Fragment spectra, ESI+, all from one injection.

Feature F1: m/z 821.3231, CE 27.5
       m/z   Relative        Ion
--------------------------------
  138.0912        6.4 C8H12NO+
  166.0862        8.4 C9H12NO2+
  172.0392       31.7 C10H6NO2+
  198.0911       20.8 C13H12NO+
  204.0654       48.1 C11H10NO3+
  215.1177       17.8 C13H15N2O+
  226.0859        7.0 C14H12NO2+
  243.1126       93.6 C14H15N2O2+
  255.1125        6.9 C15H15N2O2+
  285.1230       80.9 C16H17N2O3+
  301.1179        6.3 C16H17N2O4+
  303.1335      100.0 C16H19N2O4+
  357.1440       12.0 C19H21N2O5+
  627.2438       16.4
-> Likely formula C41H48N4O14 ([M+H]+, ion C41H49N4O14+). Likely class: Tetrapyrroles and derivatives. Confidence 0.95.

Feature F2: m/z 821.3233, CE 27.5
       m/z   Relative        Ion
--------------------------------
  166.0861       10.0 C9H12NO2+
  172.0391       29.7 C10H6NO2+
  190.0499        7.4 C10H8NO3+
  198.0912       15.5 C13H12NO+
  204.0654       46.1 C11H10NO3+
  215.1178       16.8 C13H15N2O+
  243.1126       95.8 C14H15N2O2+
  255.1133        8.2 C15H15N2O2+
  285.1231       80.5 C16H17N2O3+
  301.1178        9.1 C16H17N2O4+
  303.1335      100.0 C16H19N2O4+
  357.1443       11.0 C19H21N2O5+
  627.2426       14.0
  641.2566        9.7 C29H41N2O14+
-> Likely formula C41H48N4O14 ([M+H]+, ion C41H49N4O14+). Likely class: Tetrapyrroles and derivatives. Confidence 0.95.

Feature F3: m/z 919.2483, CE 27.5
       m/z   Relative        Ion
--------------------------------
   69.0342        3.9
   89.0390        2.3
  117.0335        2.6
  127.0389        2.1
  135.0439        6.4  C8H7O2+
  145.0282        6.7  C9H5O2+
  153.0179        4.2  C7H5O4+
  163.0387       61.1  C9H7O3+
  181.0491        1.9
  271.0594      100.0 C15H11O5+
  272.0627        2.0
  307.0807        3.4
  325.0911        9.2 C15H17O8+
  433.1124        3.1
-> Composition C42H47O23+; not identified further. Confidence 0.97.

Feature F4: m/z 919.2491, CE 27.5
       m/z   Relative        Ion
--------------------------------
   81.0340        3.0
   85.0289        3.2
   89.0390        6.0    C7H5+
  107.0493        1.8
  117.0335        6.6   C8H5O+
  121.0284        1.8
  135.0439       15.3  C8H7O2+
  145.0282       11.8  C9H5O2+
  163.0387      100.0  C9H7O3+
  181.0492        4.2  C9H9O4+
  287.0543       47.5 C15H11O6+
  303.0491        4.8 C15H11O7+
  307.0804        3.6
  325.0911        4.9 C15H17O8+
-> Composition C42H47O23+; not identified further. Likely class: Flavonoids. Confidence 1.00.

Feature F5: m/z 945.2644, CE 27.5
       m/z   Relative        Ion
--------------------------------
   71.0498       19.6   C4H7O+
   83.0497       12.7   C5H7O+
   85.0289        7.2  C4H5O2+
   89.0390        4.8    C7H5+
  111.0442       22.9  C6H7O2+
  113.0599        7.6  C6H9O2+
  117.0336        5.0   C8H5O+
  129.0546       30.6  C6H9O3+
  135.0439       13.2  C8H7O2+
  145.0283        9.9  C9H5O2+
  163.0387      100.0  C9H7O3+
  171.0649        9.7 C8H11O4+
  189.0755       17.4 C8H13O5+
  287.0545       28.8 C15H11O6+
-> Composition C44H49O23+; not identified further. Likely class: Flavonoids. Confidence 0.99.

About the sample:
Study organism: Clematis chinensis
Instrument: Q Exactive
Study: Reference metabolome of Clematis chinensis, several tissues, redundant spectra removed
